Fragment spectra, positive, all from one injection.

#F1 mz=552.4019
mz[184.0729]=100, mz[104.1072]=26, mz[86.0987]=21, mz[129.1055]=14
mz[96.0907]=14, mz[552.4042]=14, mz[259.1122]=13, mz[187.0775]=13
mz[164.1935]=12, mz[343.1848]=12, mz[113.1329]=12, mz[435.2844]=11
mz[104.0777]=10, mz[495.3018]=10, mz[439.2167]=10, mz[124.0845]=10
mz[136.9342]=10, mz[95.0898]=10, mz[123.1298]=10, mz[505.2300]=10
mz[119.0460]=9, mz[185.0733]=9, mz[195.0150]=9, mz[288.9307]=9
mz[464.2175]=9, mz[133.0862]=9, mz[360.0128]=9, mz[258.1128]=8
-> Fragments are those of a lysophosphatidylcholine. Mass fits LPC 20:0, C28H58NO7P, as [M+H]+. Retention time: 491 s.
Fragment ions: 104.1072: C5H14NO+ | 113.1329: C8H17+ | 184.0729: C5H15NO4P+ | 435.2844: C22H44O6P+ | 552.4042: C28H59NO7P+ (precursor)

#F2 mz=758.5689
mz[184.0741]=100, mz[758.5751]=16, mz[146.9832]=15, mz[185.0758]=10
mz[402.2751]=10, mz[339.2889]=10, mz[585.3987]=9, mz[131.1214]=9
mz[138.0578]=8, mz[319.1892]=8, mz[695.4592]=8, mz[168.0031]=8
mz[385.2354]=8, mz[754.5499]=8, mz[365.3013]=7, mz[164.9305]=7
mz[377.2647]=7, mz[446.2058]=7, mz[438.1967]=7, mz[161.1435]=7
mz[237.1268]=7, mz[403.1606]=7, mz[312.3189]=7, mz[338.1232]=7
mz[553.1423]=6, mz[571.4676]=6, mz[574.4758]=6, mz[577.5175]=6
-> Lipid PC 34:2 (C42H80NO8P, [M+H]+); chains and positions are not fixed. Retention time: 481 s.
Fragment ions: 146.9832: C4H4O4P+ | 184.0741: C5H15NO4P+ | 237.1268: C17H17O+ | 319.1892: C19H27O4+ | 339.2889: C21H39O3+ | 402.2751: C21H41NO4P+ | 577.5175: C37H69O4+ | 758.5751: C42H81NO8P+ (precursor)

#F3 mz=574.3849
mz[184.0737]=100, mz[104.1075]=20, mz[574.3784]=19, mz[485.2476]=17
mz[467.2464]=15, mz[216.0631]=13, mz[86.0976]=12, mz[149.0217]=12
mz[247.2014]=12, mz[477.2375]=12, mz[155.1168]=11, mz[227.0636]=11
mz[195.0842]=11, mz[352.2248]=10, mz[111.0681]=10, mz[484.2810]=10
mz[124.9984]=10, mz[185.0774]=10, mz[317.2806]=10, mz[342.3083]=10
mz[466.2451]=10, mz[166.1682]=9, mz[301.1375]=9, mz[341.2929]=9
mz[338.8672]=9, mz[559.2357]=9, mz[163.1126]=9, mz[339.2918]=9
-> LPC 22:3, C30H56NO7P, [M+H]+; lysophosphatidylcholine by its class-specific fragments. The chain is known only by its carbons and double bonds. Retention time: 440 s.
Fragment ions: 104.1075: C5H14NO+ | 163.1126: C11H15O+ | 184.0737: C5H15NO4P+ | 216.0631: C5H15NO6P+ | 352.2248: C16H35NO5P+

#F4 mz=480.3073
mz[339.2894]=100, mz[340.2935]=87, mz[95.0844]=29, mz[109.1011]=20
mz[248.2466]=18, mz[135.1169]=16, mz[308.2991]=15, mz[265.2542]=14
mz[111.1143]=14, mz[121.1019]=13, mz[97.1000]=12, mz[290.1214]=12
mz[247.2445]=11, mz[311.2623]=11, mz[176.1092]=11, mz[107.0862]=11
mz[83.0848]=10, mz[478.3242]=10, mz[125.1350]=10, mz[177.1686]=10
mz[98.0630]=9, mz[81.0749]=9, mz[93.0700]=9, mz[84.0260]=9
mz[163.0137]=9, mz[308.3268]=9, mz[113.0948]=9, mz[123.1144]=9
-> lysophosphatidylethanolamine; LPE 18:1; C23H46NO7P; [M+H]+. Retention time: 403 s.
Fragment ions: 83.0848: C6H11+ | 93.0700: C7H9+ | 95.0844: C7H11+ | 107.0862: C8H11+ | 109.1011: C8H13+ | 121.1019: C9H13+ | 135.1169: C10H15+ | 265.2542: C18H33O+ | 311.2623: C22H33N+• | 339.2894: C21H39O3+

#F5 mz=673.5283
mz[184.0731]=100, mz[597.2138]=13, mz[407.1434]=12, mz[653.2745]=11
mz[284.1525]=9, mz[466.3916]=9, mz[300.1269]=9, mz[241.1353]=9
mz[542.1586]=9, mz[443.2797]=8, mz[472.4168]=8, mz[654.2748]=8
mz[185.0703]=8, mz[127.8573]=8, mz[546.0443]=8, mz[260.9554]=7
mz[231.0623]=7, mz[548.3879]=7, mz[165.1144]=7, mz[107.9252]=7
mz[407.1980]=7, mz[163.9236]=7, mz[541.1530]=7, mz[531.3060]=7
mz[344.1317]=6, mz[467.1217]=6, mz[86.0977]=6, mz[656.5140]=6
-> Fragments are those of a sphingomyelin. Mass fits SM 32:2;O2, C37H73N2O6P, as [M+H]+. Only the total of carbons and double bonds is known. Retention time: 555 s.
Fragment ions: 184.0731: C5H15NO4P+ | 185.0703: C11H9N2O+

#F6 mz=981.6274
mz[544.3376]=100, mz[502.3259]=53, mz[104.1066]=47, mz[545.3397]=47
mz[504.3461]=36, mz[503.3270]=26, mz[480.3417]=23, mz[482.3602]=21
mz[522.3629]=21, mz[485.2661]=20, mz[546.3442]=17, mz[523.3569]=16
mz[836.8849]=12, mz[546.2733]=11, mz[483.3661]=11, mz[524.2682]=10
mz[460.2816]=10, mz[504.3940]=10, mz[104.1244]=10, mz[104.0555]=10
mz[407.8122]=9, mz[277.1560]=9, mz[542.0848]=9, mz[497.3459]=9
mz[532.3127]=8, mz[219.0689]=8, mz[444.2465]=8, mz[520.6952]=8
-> No annotation. Retention time: 416 s.

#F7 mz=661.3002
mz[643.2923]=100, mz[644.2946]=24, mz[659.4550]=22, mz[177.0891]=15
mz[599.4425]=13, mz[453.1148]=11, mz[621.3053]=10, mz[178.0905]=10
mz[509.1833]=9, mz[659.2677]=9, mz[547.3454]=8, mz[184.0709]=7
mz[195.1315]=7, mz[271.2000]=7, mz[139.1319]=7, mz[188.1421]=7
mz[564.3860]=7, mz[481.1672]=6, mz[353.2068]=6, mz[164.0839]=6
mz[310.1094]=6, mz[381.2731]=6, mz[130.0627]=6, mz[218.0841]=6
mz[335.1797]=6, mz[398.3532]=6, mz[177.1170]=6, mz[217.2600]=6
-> Formula only (level 4): C36H44ClF3N2O4, [M+H]+. Retention time: 582 s.
Fragment ions: 164.0839: C7H15ClNO+ | 177.0891: C9H12F3+ | 184.0709: C7H13ClF2N+ | 188.1421: C13H18N+ | 453.1148: C25H21ClFNO4+• | 509.1833: C26H29ClF3N2O3+ | 547.3454: C35H45F2N2O+ | 643.2923: C36H43ClF3N2O3+ (loss of H2O)

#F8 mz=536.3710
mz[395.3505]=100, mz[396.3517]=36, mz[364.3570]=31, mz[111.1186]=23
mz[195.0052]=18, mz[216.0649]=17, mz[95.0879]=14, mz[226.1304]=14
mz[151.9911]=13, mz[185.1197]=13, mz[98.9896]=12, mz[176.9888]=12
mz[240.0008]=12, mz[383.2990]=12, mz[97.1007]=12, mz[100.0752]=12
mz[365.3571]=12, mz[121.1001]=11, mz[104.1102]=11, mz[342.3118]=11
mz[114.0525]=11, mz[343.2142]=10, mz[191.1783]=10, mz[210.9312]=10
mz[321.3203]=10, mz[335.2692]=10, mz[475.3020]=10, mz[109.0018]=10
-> Ion formula probably C27H55NO7P+. Retention time: 487 s.
Fragment ions: 97.1007: C7H13+ | 100.0752: C5H10NO+ | 121.1001: C9H13+ | 185.1197: C13H15N+• | 191.1783: C14H23+ | 195.0052: C5H8O6P+ | 335.2692: C18H40O3P+ | 364.3570: C24H46NO+ | 395.3505: C25H47O3+

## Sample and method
Sample origin: Homo sapiens
MS platform: maXis
Preparation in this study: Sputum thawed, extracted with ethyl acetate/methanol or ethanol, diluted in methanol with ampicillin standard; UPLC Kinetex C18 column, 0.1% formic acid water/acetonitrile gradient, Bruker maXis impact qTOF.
Material: sputum
Method: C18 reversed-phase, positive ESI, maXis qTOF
Data set: Cross Sectional CF Sputum Samples
MassIVE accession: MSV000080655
